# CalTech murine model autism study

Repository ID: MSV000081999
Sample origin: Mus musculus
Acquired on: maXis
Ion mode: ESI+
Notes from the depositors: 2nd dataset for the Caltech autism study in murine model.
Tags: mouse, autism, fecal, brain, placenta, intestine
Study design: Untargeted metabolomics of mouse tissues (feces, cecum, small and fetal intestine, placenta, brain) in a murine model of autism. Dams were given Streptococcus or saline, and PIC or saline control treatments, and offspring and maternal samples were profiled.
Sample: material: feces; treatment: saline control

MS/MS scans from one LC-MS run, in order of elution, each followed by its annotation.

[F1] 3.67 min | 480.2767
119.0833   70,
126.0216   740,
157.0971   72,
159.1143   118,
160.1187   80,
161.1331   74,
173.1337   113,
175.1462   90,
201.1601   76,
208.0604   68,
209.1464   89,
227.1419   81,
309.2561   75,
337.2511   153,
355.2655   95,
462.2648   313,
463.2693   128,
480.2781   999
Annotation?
Ion formula C26H42NO5S+; adduct and structure open.
Fragment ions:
126.0216 = C2H8NO3S+
208.0604 = C10H10NO4+
227.1419 = C16H19O+
309.2561 = C23H33+
337.2511 = C24H33O+
355.2655 = C21H39O2S+
462.2648 = C26H40NO4S+

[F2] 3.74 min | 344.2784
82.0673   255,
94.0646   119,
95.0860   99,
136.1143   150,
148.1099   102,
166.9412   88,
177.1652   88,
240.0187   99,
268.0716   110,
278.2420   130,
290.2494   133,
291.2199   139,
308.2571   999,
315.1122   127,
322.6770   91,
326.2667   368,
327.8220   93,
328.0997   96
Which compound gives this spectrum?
Ion formula C19H38NO4+; adduct and structure open.
Fragment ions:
94.0646 = C6H8N+
95.0860 = C7H11+
308.2571 = C19H34NO2+
326.2667 = C19H36NO3+

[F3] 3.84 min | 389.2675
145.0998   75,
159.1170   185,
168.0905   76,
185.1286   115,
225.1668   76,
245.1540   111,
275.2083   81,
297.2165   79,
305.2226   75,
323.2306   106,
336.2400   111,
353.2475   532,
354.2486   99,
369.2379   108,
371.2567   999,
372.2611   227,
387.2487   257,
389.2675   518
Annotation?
C24H37O4+; most likely C24H36O4 as [M+H]+. No structure assigned.
Possible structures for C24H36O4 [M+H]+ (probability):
33% 3,12-Diketocholanic acid, CC(CCC(=O)O)C1CCC2C3CCC4CC(=O)CCC4(C)C3CC(=O)C12C
6% 3beta-Hydroxy-11-oxo-5beta-chol-8-en-24-oic Acid, CC(CCC(=O)O)C1CCC2C3=C(C(=O)CC21C)C1(C)CCC(O)CC1CC3
5% 7alpha-hydroxy-3-oxochol-4-en-24-oate, CC(CCC(=O)O)C1CCC2C3C(O)CC4=CC(=O)CCC4(C)C3CCC12C
3% 3beta-Hydroxy-7-oxochol-5-en-24-oic Acid, CC(CCC(=O)O)C1CCC2C3C(=O)C=C4CC(O)CCC4(C)C3CCC12C
53% not listed
Fragment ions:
145.0998 = C11H13+
159.1170 = C12H15+
353.2475 = C24H33O2+
371.2567 = C24H35O3+
389.2675 = C24H37O4+ precursor

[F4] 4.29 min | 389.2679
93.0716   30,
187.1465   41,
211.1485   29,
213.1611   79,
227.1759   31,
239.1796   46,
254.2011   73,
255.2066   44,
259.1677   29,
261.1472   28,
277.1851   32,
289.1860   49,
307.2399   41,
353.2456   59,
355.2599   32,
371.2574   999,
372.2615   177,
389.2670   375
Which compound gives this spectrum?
Ion formula C24H37O4+; adduct and structure open. Possibly formed in the source.
Fragment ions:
187.1465 = C14H19+
307.2399 = C23H31+
353.2456 = C24H33O2+
371.2574 = C24H35O3+
389.2670 = C24H37O4+ precursor

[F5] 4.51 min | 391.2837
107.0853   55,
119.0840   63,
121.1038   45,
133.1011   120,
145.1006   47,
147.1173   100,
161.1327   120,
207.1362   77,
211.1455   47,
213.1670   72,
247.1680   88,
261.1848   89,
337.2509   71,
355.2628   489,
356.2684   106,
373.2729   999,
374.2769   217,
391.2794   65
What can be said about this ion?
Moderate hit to cholic acid, CC(CCC(=O)O)C1CCC2C3C(O)CC4CC(O)CCC4(C)C3CC(O)C12C; C24H40O5 as [M+H-H2O]+. The formula is firmer than the structure.
Fragment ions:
107.0853 = C8H11+
133.1011 = C10H13+
145.1006 = C11H13+
161.1327 = C12H17+
207.1362 = C13H19O2+
247.1680 = C16H23O2+
337.2509 = C24H33O+
355.2628 = C24H35O2+
373.2729 = C24H37O3+

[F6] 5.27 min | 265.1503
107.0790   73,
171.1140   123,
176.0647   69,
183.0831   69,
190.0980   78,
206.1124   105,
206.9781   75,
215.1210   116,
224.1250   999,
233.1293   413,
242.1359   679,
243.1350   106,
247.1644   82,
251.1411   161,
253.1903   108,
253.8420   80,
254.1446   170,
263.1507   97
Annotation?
No confident match or formula.

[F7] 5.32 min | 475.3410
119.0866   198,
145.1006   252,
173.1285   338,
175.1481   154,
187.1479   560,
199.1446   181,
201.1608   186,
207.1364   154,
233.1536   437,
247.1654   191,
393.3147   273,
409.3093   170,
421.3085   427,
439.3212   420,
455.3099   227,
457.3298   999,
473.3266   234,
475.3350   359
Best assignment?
C29H47O5+; most likely C29H46O5 as [M+H]+. No structure assigned.
Fragment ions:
145.1006 = C11H13+
175.1481 = C13H19+
187.1479 = C14H19+
207.1364 = C13H19O2+
233.1536 = C15H21O2+
393.3147 = C28H41O+
409.3093 = C28H41O2+
421.3085 = C29H41O2+
457.3298 = C29H45O4+
475.3350 = C29H47O5+ precursor

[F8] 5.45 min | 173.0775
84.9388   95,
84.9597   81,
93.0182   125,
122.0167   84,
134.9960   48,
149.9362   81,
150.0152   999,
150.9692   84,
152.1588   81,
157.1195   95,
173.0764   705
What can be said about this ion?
No confident match or formula.

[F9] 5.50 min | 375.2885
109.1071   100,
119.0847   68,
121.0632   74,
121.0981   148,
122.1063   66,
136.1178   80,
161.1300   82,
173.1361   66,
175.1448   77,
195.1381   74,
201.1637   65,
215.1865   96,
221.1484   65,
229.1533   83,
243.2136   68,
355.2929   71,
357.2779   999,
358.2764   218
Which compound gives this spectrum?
Ion formula C24H39O3+; adduct and structure open.
Fragment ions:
119.0847 = C9H11+
195.1381 = C12H19O2+
201.1637 = C15H21+
357.2779 = C24H37O2+

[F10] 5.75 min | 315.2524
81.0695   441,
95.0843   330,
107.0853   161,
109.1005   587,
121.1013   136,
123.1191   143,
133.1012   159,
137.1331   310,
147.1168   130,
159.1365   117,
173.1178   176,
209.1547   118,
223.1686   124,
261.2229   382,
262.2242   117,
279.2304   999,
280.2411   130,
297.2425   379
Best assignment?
Ion formula C18H35O4+; adduct and structure open. This ion alone may not settle the call.
Fragment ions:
81.0695 = C6H9+
95.0843 = C7H11+
107.0853 = C8H11+
109.1005 = C8H13+
121.1013 = C9H13+
133.1012 = C10H13+
147.1168 = C11H15+
159.1365 = C9H19O2+
279.2304 = C18H31O2+

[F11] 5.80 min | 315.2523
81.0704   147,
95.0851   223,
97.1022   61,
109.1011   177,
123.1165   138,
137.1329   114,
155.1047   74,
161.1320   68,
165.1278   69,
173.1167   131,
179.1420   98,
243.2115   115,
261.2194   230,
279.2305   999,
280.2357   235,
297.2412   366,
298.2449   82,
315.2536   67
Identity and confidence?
Ion formula C18H35O4+; adduct and structure open.
Fragment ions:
81.0704 = C6H9+
95.0851 = C7H11+
109.1011 = C8H13+
123.1165 = C9H15+
137.1329 = C10H17+
161.1320 = C12H17+
173.1167 = C9H17O3+
261.2194 = C18H29O+
279.2305 = C18H31O2+
297.2412 = C18H33O3+
315.2536 = C18H35O4+ precursor

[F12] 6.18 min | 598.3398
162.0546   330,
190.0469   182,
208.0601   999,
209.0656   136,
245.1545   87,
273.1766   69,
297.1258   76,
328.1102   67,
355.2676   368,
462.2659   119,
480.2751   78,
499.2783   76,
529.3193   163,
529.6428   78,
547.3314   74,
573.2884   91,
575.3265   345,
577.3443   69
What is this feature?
Not annotated.

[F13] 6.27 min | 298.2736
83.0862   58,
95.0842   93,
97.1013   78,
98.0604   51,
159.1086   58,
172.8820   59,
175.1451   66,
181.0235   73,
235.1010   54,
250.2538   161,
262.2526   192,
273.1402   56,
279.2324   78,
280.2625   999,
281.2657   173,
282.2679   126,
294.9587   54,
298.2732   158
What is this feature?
Ion formula C18H36NO2+; adduct and structure open.
Fragment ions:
83.0862 = C6H11+
95.0842 = C7H11+
97.1013 = C7H13+
98.0604 = C5H8NO+
262.2526 = C18H32N+
280.2625 = C18H34NO+
298.2732 = C18H36NO2+ precursor

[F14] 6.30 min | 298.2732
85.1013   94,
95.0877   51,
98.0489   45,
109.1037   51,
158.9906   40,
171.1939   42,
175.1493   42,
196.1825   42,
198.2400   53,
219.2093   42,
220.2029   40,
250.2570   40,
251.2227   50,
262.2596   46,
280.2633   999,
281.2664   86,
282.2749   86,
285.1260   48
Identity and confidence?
Ion formula C18H36NO2+; adduct and structure open.
Fragment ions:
85.1013 = C6H13+
219.2093 = C16H27+
280.2633 = C18H34NO+

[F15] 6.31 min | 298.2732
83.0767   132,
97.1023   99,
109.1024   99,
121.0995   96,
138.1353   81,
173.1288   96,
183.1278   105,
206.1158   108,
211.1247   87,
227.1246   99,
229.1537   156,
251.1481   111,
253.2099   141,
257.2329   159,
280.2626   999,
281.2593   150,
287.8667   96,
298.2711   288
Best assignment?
Ion formula C18H36NO2+; adduct and structure open.
Fragment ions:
280.2626 = C18H34NO+
298.2711 = C18H36NO2+ precursor

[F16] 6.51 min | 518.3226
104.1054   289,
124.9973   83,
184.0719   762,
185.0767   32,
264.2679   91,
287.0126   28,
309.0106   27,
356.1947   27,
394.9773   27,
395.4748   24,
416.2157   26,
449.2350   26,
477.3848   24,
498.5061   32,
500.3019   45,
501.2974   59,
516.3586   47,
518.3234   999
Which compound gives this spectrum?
Lipid: LPC 18:3 (C26H48NO7P, [M+H]+).
Fragment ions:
184.0719 = C5H15NO4P+
264.2679 = C18H34N+
501.2974 = C26H46O7P+
518.3234 = C26H49NO7P+ precursor

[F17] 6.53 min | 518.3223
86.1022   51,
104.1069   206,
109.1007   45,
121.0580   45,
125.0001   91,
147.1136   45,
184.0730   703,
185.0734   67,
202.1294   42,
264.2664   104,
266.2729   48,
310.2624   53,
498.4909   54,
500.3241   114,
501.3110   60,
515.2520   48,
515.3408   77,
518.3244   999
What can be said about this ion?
lysophosphatidylcholine; LPC 18:3; C26H48NO7P; [M+H]+.
Fragment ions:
104.1069 = C5H14NO+
109.1007 = C8H13+
125.0001 = C2H6O4P+
184.0730 = C5H15NO4P+
518.3244 = C26H49NO7P+ precursor

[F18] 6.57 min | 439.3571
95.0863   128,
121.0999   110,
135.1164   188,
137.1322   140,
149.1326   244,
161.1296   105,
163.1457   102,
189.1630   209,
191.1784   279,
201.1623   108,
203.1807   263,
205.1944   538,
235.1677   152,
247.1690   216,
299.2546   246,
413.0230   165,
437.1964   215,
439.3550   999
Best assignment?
Ion formula C30H47O2+; adduct and structure open. Class: Prenol lipids.
Fragment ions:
121.0999 = C9H13+
135.1164 = C10H15+
137.1322 = C10H17+
149.1326 = C11H17+
189.1630 = C14H21+
191.1784 = C14H23+
201.1623 = C15H21+
205.1944 = C15H25+
235.1677 = C15H23O2+
247.1690 = C16H23O2+
439.3550 = C30H47O2+ precursor

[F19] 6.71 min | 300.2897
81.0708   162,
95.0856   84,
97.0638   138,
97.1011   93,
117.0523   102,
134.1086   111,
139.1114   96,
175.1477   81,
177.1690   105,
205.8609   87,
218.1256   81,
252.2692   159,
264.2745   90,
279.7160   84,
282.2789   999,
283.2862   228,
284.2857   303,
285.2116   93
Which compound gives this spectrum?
Ion formula C18H38NO2+; adduct and structure open.
Fragment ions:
95.0856 = C7H11+
97.0638 = C6H9O+
97.1011 = C7H13+
134.1086 = C10H14+•
139.1114 = C9H15O+
282.2789 = C18H36NO+

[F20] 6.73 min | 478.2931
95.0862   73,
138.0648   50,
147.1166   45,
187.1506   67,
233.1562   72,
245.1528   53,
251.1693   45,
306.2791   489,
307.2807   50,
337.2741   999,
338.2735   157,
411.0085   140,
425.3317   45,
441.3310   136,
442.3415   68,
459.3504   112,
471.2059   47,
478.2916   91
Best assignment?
Lipid: LPE 18:2 (C23H44NO7P, [M+H]+).
Fragment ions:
147.1166 = C11H15+
245.1528 = C16H21O2+
306.2791 = C20H36NO+
478.2916 = C23H45NO7P+ precursor
